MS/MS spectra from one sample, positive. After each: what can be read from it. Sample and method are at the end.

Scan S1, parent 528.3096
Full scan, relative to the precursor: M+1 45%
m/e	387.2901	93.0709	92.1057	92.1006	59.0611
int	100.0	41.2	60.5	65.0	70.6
Fragments are those of a lysophosphatidylethanolamine. Mass fits LPE 22:5, C27H46NO7P, as [M+H]+. tR 1.4 min. Collision energy 30.
Assigned peaks: m/z 387.2901 C25H39O3+; m/z 93.0709 C7H9+

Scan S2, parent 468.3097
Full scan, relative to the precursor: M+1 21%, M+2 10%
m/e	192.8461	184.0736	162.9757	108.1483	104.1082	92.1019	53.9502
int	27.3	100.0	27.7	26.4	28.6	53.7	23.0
Level 3: LPC 14:0 | C22H46NO7P | [M+H]+. Branching and the place of the chain on the backbone are not determined. tR 1.1 min. Collision energy 30.
Assigned peaks: m/z 184.0736 C5H15NO4P+; m/z 104.1082 C5H14NO+

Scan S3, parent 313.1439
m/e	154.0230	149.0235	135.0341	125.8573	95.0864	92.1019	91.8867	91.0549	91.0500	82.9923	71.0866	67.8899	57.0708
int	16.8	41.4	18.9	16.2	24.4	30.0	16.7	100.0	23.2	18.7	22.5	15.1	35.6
Benzyl butyl phthalate, CCCCOC(=O)c1ccccc1C(=O)OCc1ccccc1 or a close isomer (C19H20O4, [M+H]+). Class: Benzene and substituted derivatives. tR 1.2 min. Collision energy 30.
Ranked candidates for C19H20O4 [M+H]+: 33% Benzyl butyl phthalate, CCCCOC(=O)c1ccccc1C(=O)OCc1ccccc1; 67% other
Assigned peaks: m/z 149.0235 C8H5O3+; m/z 95.0864 C7H11+; m/z 91.0549 C7H7+; m/z 71.0866 C5H11+; m/z 57.0708 C4H9+

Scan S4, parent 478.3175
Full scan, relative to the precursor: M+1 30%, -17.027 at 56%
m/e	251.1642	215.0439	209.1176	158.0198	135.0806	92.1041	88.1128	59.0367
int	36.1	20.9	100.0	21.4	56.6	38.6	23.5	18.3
The ion is C27H44NO6+. Class: Benzene and substituted derivatives. tR 1.3 min. Collision energy 30.
Assigned peaks: m/z 215.0439 C8H9NO6+•; m/z 209.1176 C12H17O3+; m/z 135.0806 C9H11O+

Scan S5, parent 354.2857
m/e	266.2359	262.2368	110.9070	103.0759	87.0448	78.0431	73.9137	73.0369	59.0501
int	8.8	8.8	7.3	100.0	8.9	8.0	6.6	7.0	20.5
Ion C17H40NO6+, likely [M+NH4]+ of C17H36O6; structure open. Class: Organooxygen compounds. tR 1.4 min. Collision energy 30.
Ranked candidates for C17H36O6 [M+NH4]+: 32% CCCCOCCOCCOCOCCOCCOCCCC; 68% other
Assigned peaks: m/z 103.0759 C5H11O2+; m/z 87.0448 C4H7O2+; m/z 59.0501 C3H7O+

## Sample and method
Species: Homo sapiens
Instrument: Thermo Q Exactive Orbitrap
Extract: methanol
Material: melanoma cells
Strain: A375
Method: positive ion mode, C18 reversed phase
Sample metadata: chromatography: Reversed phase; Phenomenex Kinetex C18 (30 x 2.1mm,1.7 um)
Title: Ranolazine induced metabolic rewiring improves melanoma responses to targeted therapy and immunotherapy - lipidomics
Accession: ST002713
